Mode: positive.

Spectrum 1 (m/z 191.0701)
103.0546   5 C8H7+ (loss of C3H4O3), 119.0857   8 C9H11+ (loss of C2O3), 131.0492   20 C9H7O+ (loss of C2H4O2), 159.0439   100 C10H7O2+ (loss of CH4O), 191.0701   93 C11H11O3+ (precursor)
Call: Level 3: related to the [M+H-H2O]+ ion of Sinapyl alcohol, COc1cc(C=CCO)cc(OC)c1O, with -H2 (-2.0157 Da). That gives C11H11O3+. The scaffold is a hypothesis. Elutes at 3.4 min.

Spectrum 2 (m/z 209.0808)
91.0547   5 C7H7+, 93.0703   16 C7H9+, 121.0649   14 C8H9O+ (loss of C3H4O3), 149.0597   100 C9H9O2+ (loss of C2H4O2), 159.0440   10 C10H7O2+ (loss of CH6O2), 177.0545   86 C10H9O3+ (loss of CH4O), 191.0701   27 C11H11O3+ (loss of H2O)
Call: Ion formula C11H13O4+; adduct and structure open. Elutes at 3.4 min.

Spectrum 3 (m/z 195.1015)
91.0546   6 C7H7+, 93.0703   16 C7H9+, 105.0702   7 C8H9+ (loss of C3H6O3), 107.0858   9 C8H11+ (loss of C3H4O3), 115.0544   6 C9H7+ (loss of C2H8O3), 117.0701   100 C9H9+ (loss of C2H6O3), 119.0857   15 C9H11+ (loss of C2H4O3), 133.0648   7 C9H9O+ (loss of C2H6O2), 135.0804   57 C9H11O+ (loss of C2H4O2), 145.0647   51 C10H9O+ (loss of CH6O2), 149.0960   25 C10H13O+ (loss of CH2O2), 177.0909   41 C11H13O2+ (loss of H2O), 195.1014   13 C11H15O3+ (precursor)
Call: Ion formula C11H15O3+; adduct and structure open. Elutes at 3.5 min.

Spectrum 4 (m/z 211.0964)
79.0548   29 C6H7+, 81.0704   22, 97.0651   10, 105.0702   100 C8H9+, 107.0494   19 C7H7O+, 125.0597   74 C7H9O2+ (loss of C4H6O2), 133.0647   51 C9H9O+ (loss of C2H6O3), 139.0752   6 C8H11O2+ (loss of C3H4O2), 151.0752   33 C9H11O2+ (loss of C2H4O2), 165.0908   86 C10H13O2+ (loss of CH2O2), 179.0702   6, 193.0857   17 C11H13O3+ (loss of H2O), 211.0962   24 C11H15O4+ (precursor)
Call: Level 3: related to the [M+H]+ ion of 1-acetyl-2,4-dimethoxybenzene, COc1ccc(C(C)=O)c(OC)c1, with +CH2O (+30.0106 Da). Likely C11H14O4, observed as [M+H]+. The scaffold is a hypothesis. Elutes at 3.5 min.

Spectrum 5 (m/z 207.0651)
91.0547   11 C7H7+, 119.0493   14 C8H7O+ (loss of C3H4O3), 147.0440   100 C9H7O2+ (loss of C2H4O2), 165.0546   37 C9H9O3+ (loss of C2H2O), 175.0388   85 C10H7O3+ (loss of CH4O), 179.0700   4 C10H11O3+ (loss of CO), 193.0494   77 C10H9O4+ (loss of CH2), 207.0650   27 C11H11O4+ (precursor)
Call: Ion formula C11H11O4+; adduct and structure open. Elutes at 3.5 min.

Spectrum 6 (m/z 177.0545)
91.0546   14 C7H7+ (loss of C3H2O3), 93.0703   34 C7H9+ (loss of C3O3), 95.0495   5 C6H7O+ (loss of C4H2O2), 105.0702   8 C8H9+ (loss of C2O3), 115.0544   8 C9H7+ (loss of CH2O3), 117.0700   69, 119.0856   9, 121.0649   23 C8H9O+ (loss of C2O2), 135.0804   25, 145.0647   19, 149.0596   100 C9H9O2+ (loss of CO), 149.0958   12, 177.0545   34 C10H9O3+ (precursor)
Call: Ion formula C10H9O3+; adduct and structure open. Elutes at 3.5 min.

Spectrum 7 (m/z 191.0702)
103.0546   5 C8H7+ (loss of C3H4O3), 119.0857   8 C9H11+ (loss of C2O3), 131.0492   20 C9H7O+ (loss of C2H4O2), 159.0439   100 C10H7O2+ (loss of CH4O), 191.0701   98 C11H11O3+ (precursor)
Call: Level 3: related to the [M+H-H2O]+ ion of Sinapyl alcohol, COc1cc(C=CCO)cc(OC)c1O, with -H2 (-2.0157 Da). Ion formula C11H11O3+. Treat the relationship as a lead only. May be an in-source fragment of scan 2. Elutes at 3.5 min.

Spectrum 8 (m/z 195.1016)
79.0548   5 C6H7+, 81.0704   8 C6H9+, 91.0546   6 C7H7+, 93.0339   4 C6H5O+, 93.0703   17 C7H9+, 105.0702   9 C8H9+ (loss of C3H6O3), 107.0858   16 C8H11+ (loss of C3H4O3), 109.0650   5 C7H9O+ (loss of C4H6O2), 115.0544   6 C9H7+ (loss of C2H8O3), 117.0701   100 C9H9+ (loss of C2H6O3), 119.0857   15 C9H11+ (loss of C2H4O3), 133.0648   10 C9H9O+ (loss of C2H6O2), 135.0804   82 C9H11O+ (loss of C2H4O2), 145.0647   53 C10H9O+ (loss of CH6O2), 149.0960   27 C10H13O+ (loss of CH2O2), 163.0752   11 C10H11O2+ (loss of CH4O), 177.0909   39 C11H13O2+ (loss of H2O), 195.1016   18 C11H15O3+ (precursor)
Call: Ion formula C11H15O3+; adduct and structure open. Elutes at 3.6 min.

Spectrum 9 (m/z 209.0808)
91.0546   5 C7H7+, 93.0703   17 C7H9+, 121.0649   16 C8H9O+ (loss of C3H4O3), 149.0596   100 C9H9O2+ (loss of C2H4O2), 159.0439   10 C10H7O2+ (loss of CH6O2), 177.0544   88 C10H9O3+ (loss of CH4O), 191.0701   27 C11H11O3+ (loss of H2O)
Call: Ion formula C11H13O4+; adduct and structure open. Elutes at 3.6 min.

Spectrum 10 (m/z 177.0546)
91.0547   11 C7H7+ (loss of C3H2O3), 93.0703   34 C7H9+ (loss of C3O3), 95.0495   5 C6H7O+ (loss of C4H2O2), 117.0700   12, 121.0649   23 C8H9O+ (loss of C2O2), 135.0804   4, 149.0596   100 C9H9O2+ (loss of CO), 177.0545   38 C10H9O3+ (precursor)
Call: Ion formula C10H9O3+; adduct and structure open. Elutes at 3.6 min.

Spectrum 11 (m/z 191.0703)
95.0495   4 C6H7O+ (loss of C5H4O2), 103.0545   5 C8H7+ (loss of C3H4O3), 119.0856   8 C9H11+ (loss of C2O3), 131.0491   17 C9H7O+ (loss of C2H4O2), 159.0439   100 C10H7O2+ (loss of CH4O), 191.0700   98 C11H11O3+ (precursor)
Call: Ion formula C11H11O3+; adduct and structure open. Elutes at 3.6 min.

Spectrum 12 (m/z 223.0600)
79.0548   7 C6H7+, 91.0546   5 C7H7+, 105.0702   15 C8H9+, 107.0494   14 C7H7O+, 118.0414   46 C8H6O+•, 133.0283   7 C8H5O2+ (loss of C3H6O3), 133.0647   5 C9H9O+ (loss of C2H2O4), 135.0440   35 C8H7O2+ (loss of C3H4O3), 145.0282   14 C9H5O2+ (loss of C2H6O3), 149.0597   4 C9H9O2+ (loss of C2H2O3), 153.0544   6 C8H9O3+ (loss of C3H2O2), 161.0232   28 C9H5O3+ (loss of C2H6O2), 161.0595   22 C10H9O2+ (loss of CH2O3), 163.0387   25 C9H7O3+ (loss of C2H4O2), 173.0232   100, 177.0544   11 C10H9O3+ (loss of CH2O2), 181.0493   7 C9H9O4+ (loss of C2H2O), 191.0336   57 C10H7O4+ (loss of CH4O), 193.0494   6 C10H9O4+ (loss of CH2O), 195.0650   4 C10H11O4+ (loss of CO), 205.0493   31 C11H9O4+ (loss of H2O), 209.0442   14 C10H9O5+ (loss of CH2), 223.0598   94 C11H11O5+ (precursor)
Call: Ion formula C11H11O5+; adduct and structure open. Elutes at 3.6 min.

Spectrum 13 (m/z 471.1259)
191.0707   5 C11H11O3+, 198.0286   44 C10H7NaO3+•, 199.0365   18 C10H8NaO3+, 201.0522   20 C10H10NaO3+, 202.0599   37 C10H11NaO3+•, 207.1383   5 C13H19O2+, 213.0521   5 C11H10NaO3+, 219.0629   4 C10H12NaO4+, 229.0472   9 C11H10NaO4+, 230.0548   35 C11H11NaO4+•, 231.0626   20 C11H12NaO4+, 245.0420   16 C11H10NaO5+, 246.0500   20 C11H11NaO5+•, 247.0581   4 C11H12NaO5+, 248.0654   51 C11H13NaO5+•, 263.0522   13 C11H12NaO6+, 359.0888   4, 391.1148   4 C21H20NaO6+ (loss of CH4O4), 393.0947   10 C20H18NaO7+ (loss of C2H6O3), 403.0794   5, 407.1100   4 C21H20NaO7+ (loss of CH2O2 + H2O), 409.1258   4 C21H22NaO7+ (loss of CH2O3), 421.0891   64, 425.1205   41 C21H22NaO8+ (loss of CH2O2), 427.1375   7 C21H24NaO8+ (loss of CO2), 435.1048   15, 453.1153   89 C22H22NaO9+ (loss of H2O), 471.1260   100 C22H24NaO10+ (precursor)
Call: C22H24NaO10+; most likely C22H24O10 as [M+Na]+. No structure assigned. Elutes at 3.6 min.

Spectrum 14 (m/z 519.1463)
85.0289   3, 127.0392   3, 133.0261   4, 199.1473   4, 200.1509   6, 217.1583   3, 218.1619   4, 271.1302   10, 339.0834   3, 357.0937   4, 367.0779   4 C15H14F2N4O3P+, 385.0890   71, 399.1049   9, 417.1171   3, 441.1147   9, 455.1360   4 C19H20N8O4P+ (loss of C2H2F2), 469.1083   3, 475.1941   7, 487.1211   15 C20H18F2N8O3P+ (loss of CH4O), 501.1375   7 C21H20F2N8O3P+ (loss of H2O), 519.1448   100 C21H22F2N8O4P+ (precursor)
Call: Ion C21H22F2N8O4P+; neutral C21H21F2N8O4P, RDBE 15; structure open. Elutes at 3.6 min.

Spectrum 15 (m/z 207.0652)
91.0544   13 C7H7+, 119.0490   16 C8H7O+ (loss of C3H4O3), 147.0436   100 C9H7O2+ (loss of C2H4O2), 165.0541   44 C9H9O3+ (loss of C2H2O), 175.0384   84 C10H7O3+ (loss of CH4O), 179.0696   4, 193.0489   77, 207.0644   23 C11H11O4+ (precursor)
Call: Ion formula C11H11O4+; adduct and structure open. May be an in-source fragment. Elutes at 3.7 min.

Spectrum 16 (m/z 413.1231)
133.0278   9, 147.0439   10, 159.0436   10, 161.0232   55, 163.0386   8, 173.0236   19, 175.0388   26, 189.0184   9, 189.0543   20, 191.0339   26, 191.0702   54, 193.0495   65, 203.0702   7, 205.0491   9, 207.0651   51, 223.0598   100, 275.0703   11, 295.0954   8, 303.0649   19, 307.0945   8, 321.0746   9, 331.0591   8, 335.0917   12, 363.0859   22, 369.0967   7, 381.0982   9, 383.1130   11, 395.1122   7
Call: Unknown. Elutes at 3.7 min.

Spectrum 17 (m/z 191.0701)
95.0496   5 C6H7O+ (loss of C5H4O2), 103.0545   5 C8H7+ (loss of C3H4O3), 119.0857   8 C9H11+ (loss of C2O3), 131.0491   16 C9H7O+ (loss of C2H4O2), 159.0439   100 C10H7O2+ (loss of CH4O), 191.0701   97 C11H11O3+ (precursor)
Call: Ion formula C11H11O3+; adduct and structure open. Elutes at 3.7 min.

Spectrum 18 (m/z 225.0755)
79.0549   8 C6H7+, 83.0497   17 C5H7O+, 91.0547   9 C7H7+, 97.0288   13 C5H5O2+, 105.0703   7 C8H9+, 107.0859   6 C8H11+, 109.0651   9 C7H9O+, 111.0443   10 C6H7O2+, 113.0238   6 C5H5O3+, 119.0493   9 C8H7O+, 123.0443   7 C7H7O2+, 123.0806   9 C8H11O+, 133.0285   6 C8H5O2+ (loss of C3H8O3), 137.0598   8 C8H9O2+ (loss of C3H4O3), 147.0440   39 C9H7O2+ (loss of C2H6O3), 148.0517   7, 149.0597   32 C9H9O2+ (loss of C2H4O3), 149.0959   7, 151.0753   8 C9H11O2+ (loss of C2H2O3), 163.0753   100 C10H11O2+ (loss of CH2O3), 165.0546   40 C9H9O3+ (loss of C2H4O2), 175.0390   57 C10H7O3+ (loss of CH6O2), 189.1272   17, 193.0496   75 C10H9O4+ (loss of CH4O), 207.0652   21 C11H11O4+ (loss of H2O), 207.1379   18, 211.0602   10 C10H11O5+ (loss of CH2), 225.0757   50 C11H13O5+ (precursor)
Call: Ion formula C11H13O5+; adduct and structure open. Elutes at 3.7 min.

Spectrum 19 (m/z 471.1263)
191.0707   6 C11H11O3+, 198.0287   30 C10H7NaO3+•, 199.0364   16 C10H8NaO3+, 201.0521   10 C10H10NaO3+, 202.0599   27 C10H11NaO3+•, 213.0528   5 C11H10NaO3+, 229.0469   8 C11H10NaO4+, 230.0548   28 C11H11NaO4+•, 231.0627   18 C11H12NaO4+, 245.0418   17 C11H10NaO5+, 246.0498   21 C11H11NaO5+•, 247.0567   5, 248.0655   32 C11H13NaO5+•, 255.0904   10, 263.0523   15 C11H12NaO6+, 273.1007   20, 377.0993   9 C20H18NaO6+ (loss of C2H6O4), 381.1298   6, 389.0641   8, 391.1161   6 C21H20NaO6+ (loss of CH4O4), 393.0930   13, 403.0788   11, 421.0890   56, 425.1209   39 C21H22NaO8+ (loss of CH2O2), 435.1045   21, 439.1006   5 C21H20NaO9+ (loss of CH4O), 453.1153   100 C22H22NaO9+ (loss of H2O), 471.1272   84 C22H24NaO10+ (precursor)
Call: C22H24NaO10+; most likely C22H24O10 as [M+Na]+. No structure assigned. Elutes at 3.7 min.

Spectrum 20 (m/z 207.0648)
91.0547   14 C7H7+, 119.0493   17 C8H7O+ (loss of C3H4O3), 147.0440   97 C9H7O2+ (loss of C2H4O2), 151.0753   5 C9H11O2+ (loss of C2O2), 165.0545   46 C9H9O3+ (loss of C2H2O), 175.0388   100 C10H7O3+ (loss of CH4O), 179.0702   6 C10H11O3+ (loss of CO), 193.0495   72 C10H9O4+ (loss of CH2), 207.0651   88 C11H11O4+ (precursor)
Call: Ion formula C11H11O4+; adduct and structure open. Elutes at 3.8 min.

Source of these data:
Organism: Stachytarpheta cayennensis
Mass spectrometer: Q Exactive
Extract: methanol-water (4:1)
Method: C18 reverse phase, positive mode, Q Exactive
Material: plant
Latitude and longitude as deposited: 21.63 N, 158.04 W
Data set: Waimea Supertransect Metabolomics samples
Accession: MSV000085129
